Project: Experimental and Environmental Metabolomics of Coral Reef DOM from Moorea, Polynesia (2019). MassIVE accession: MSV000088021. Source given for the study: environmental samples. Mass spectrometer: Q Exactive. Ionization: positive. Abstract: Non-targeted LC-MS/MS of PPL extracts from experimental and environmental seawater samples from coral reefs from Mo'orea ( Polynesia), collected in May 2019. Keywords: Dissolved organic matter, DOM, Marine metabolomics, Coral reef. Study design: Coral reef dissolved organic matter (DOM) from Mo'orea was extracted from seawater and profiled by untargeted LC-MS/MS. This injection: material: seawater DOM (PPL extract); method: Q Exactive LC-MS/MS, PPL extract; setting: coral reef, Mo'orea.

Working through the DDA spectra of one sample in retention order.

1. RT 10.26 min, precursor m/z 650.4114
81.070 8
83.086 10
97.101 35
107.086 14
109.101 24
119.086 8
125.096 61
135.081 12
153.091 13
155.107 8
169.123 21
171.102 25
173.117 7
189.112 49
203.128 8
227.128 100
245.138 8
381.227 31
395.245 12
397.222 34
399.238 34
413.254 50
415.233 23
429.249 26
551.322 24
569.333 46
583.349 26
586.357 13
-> C32H60NO12+; most likely C32H56O12 as [M+NH4]+. No structure assigned.

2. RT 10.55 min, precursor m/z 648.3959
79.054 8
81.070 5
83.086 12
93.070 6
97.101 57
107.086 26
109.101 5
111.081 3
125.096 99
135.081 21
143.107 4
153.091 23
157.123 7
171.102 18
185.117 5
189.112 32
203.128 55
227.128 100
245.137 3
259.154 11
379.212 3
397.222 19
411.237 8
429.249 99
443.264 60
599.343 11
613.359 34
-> C32H58NO12+; most likely C32H54O12 as [M+NH4]+. No structure assigned.

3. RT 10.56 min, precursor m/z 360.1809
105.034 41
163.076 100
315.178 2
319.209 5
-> Ion formula C20H26NO5+; adduct and structure open. Class: Benzene and substituted derivatives.

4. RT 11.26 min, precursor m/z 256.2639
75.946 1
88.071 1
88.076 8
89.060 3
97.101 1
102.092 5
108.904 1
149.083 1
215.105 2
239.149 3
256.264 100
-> C16H34NO+; most likely C16H33NO as [M+H]+. No structure assigned.
Structure candidates for C16H33NO [M+H]+, most likely first: Palmitamide, CCCCCCCCCCCCCCCC(N)=O: 14%; N-(12-methyltridecyl)acetamide, CC(=O)NCCCCCCCCCCCC(C)C: 4%; N-(9-methyldecyl)pentanamide, CCCCC(=O)NCCCCCCCCC(C)C: 3%; other: 79%
